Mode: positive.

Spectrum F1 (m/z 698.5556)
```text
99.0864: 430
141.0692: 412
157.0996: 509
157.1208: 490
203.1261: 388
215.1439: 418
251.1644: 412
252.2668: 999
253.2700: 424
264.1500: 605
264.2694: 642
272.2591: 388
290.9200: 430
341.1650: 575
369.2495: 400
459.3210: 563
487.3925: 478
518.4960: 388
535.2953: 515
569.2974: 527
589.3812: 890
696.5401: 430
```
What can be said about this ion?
Fragments are those of a hexosylceramide. Mass fits HexCer 18:1;O2/16:1, C40H75NO8, as [M+H]+. Double-bond positions are not determined. Eluted at 639 s.
Fragment ions: 141.0692 = C11H9+ | 203.1261 = C10H19O4+ | 215.1439 = C15H19O+ | 251.1644 = C15H23O3+ | 252.2668 = C17H34N+ | 264.2694 = C18H34N+ | 272.2591 = C16H34NO2+ | 369.2495 = C17H37O8+ | 518.4960 = C34H64NO2+

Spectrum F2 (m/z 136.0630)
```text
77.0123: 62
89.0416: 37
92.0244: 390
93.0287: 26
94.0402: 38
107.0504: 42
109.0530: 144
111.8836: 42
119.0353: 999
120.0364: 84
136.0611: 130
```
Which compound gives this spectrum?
The ion is C5H6N5+. Estimated probability 1.00. Eluted at 19 s.
Fragment ions: 77.0123 = C4HN2+ | 92.0244 = C4H2N3+ | 119.0353 = C5H3N4+ | 136.0611 = C5H6N5+ (precursor)

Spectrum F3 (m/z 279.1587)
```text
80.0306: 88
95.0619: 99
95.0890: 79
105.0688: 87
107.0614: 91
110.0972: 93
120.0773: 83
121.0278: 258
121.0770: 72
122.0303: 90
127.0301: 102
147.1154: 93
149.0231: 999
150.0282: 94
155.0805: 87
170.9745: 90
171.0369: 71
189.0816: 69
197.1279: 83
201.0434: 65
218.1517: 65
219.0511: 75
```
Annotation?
Ion C16H23O4+, likely [M+H]+ of C16H22O4; structure open. Estimated probability 0.93. Eluted at 586 s.
Candidates for C16H22O4 [M+H]+, with the chance of each: Dibutyl phthalate, CCCCOC(=O)c1ccccc1C(=O)OCCCC (0.10) | Diisobutyl phthalate, CC(C)COC(=O)c1ccccc1C(=O)OCC(C)C (0.06) | 1-O-pentyl 2-O-propan-2-yl benzene-1,2-dicarboxylate, CCCCCOC(=O)c1ccccc1C(=O)OC(C)C (0.03) | none of these (0.81)
Fragment ions: 105.0688 = C8H9+ | 121.0278 = C7H5O2+ | 149.0231 = C8H5O3+

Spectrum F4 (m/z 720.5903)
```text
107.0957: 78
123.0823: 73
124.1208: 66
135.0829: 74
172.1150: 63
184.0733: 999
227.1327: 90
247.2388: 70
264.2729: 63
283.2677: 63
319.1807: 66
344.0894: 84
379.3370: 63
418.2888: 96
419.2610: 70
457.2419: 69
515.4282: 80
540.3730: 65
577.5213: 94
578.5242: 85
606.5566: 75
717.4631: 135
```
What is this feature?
Lipid: PC O-32:0 (C40H82NO7P, [M+H]+). Eluted at 524 s.
Fragment ions: 184.0733 = C5H15NO4P+ | 379.3370 = C28H43+ | 577.5213 = C37H69O4+ | 578.5242 = C33H73NO4P+ | 606.5566 = C35H77NO4P+

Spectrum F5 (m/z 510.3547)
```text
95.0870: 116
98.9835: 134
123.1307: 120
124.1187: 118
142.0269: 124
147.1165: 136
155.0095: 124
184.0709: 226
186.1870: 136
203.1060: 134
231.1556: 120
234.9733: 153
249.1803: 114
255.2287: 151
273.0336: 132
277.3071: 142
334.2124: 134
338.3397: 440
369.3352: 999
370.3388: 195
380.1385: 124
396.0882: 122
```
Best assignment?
Tentative composition C25H53NO7P+. Estimated probability 0.84. Eluted at 485 s.
Fragment ions: 98.9835 = H4O4P+ | 142.0269 = C2H9NO4P+ | 147.1165 = C11H15+ | 155.0095 = C3H8O5P+ | 203.1060 = C13H15O2+ | 334.2124 = C16H33NO4P+ | 338.3397 = C22H44NO+ | 369.3352 = C23H45O3+

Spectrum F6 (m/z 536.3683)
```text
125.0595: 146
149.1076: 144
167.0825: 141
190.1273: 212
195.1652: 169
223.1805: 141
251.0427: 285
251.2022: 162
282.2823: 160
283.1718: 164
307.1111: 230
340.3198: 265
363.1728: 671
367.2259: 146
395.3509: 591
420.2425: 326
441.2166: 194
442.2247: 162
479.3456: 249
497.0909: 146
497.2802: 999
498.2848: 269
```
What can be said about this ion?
Fragments are those of a lysophosphatidylethanolamine. Mass fits LPE 22:1, C27H54NO7P, as [M+H]+. Eluted at 489 s.
Fragment ions: 125.0595 = C7H9O2+ | 167.0825 = C6H16O3P+ | 251.2022 = C16H27O2+ | 340.3198 = C21H42NO2+ | 367.2259 = C17H36O6P+ | 395.3509 = C25H47O3+ | 479.3456 = C25H52O6P+

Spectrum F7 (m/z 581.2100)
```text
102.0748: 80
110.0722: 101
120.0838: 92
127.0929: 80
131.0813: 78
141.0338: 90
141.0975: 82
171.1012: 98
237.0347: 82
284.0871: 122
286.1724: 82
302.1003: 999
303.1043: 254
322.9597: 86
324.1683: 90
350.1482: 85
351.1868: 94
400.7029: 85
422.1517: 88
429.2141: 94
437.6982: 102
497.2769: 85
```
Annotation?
Best formula C32H31F3N2O3S as [M+H]+; not identified further. Eluted at 184 s.
Fragment ions: 120.0838 = C5H14NS+ | 127.0929 = C8H12F+ | 131.0813 = C5H11N2O2+ | 171.1012 = C9H15O3+

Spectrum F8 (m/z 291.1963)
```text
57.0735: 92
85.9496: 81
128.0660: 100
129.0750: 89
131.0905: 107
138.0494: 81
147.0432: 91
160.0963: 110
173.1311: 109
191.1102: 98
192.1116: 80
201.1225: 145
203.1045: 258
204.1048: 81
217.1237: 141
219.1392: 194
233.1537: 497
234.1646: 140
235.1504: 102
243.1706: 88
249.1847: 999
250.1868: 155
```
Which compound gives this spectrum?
The ion is C18H27O3+. Estimated probability 0.90. Eluted at 397 s.
Fragment ions: 147.0432 = C9H7O2+ | 173.1311 = C13H17+ | 217.1237 = C14H17O2+ | 219.1392 = C14H19O2+ | 233.1537 = C15H21O2+ | 249.1847 = C16H25O2+

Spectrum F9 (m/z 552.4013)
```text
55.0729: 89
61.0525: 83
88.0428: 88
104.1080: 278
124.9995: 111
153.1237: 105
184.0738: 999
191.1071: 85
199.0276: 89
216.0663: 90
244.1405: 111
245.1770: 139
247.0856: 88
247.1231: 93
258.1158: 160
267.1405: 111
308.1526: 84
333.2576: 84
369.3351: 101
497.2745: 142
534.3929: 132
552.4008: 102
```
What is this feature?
Level 3: LPC 20:0 | C28H58NO7P | [M+H]+. Eluted at 490 s.
Fragment ions: 104.1080 = C5H14NO+ | 124.9995 = C2H6O4P+ | 184.0738 = C5H15NO4P+ | 191.1071 = C12H15O2+ | 333.2576 = C18H38O3P+ | 369.3351 = C23H45O3+ | 534.3929 = C28H57NO6P+ | 552.4008 = C28H59NO7P+ (precursor)

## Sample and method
MS platform: maXis
Sample metadata: run type: blank
Study: CF Strains ASM Media
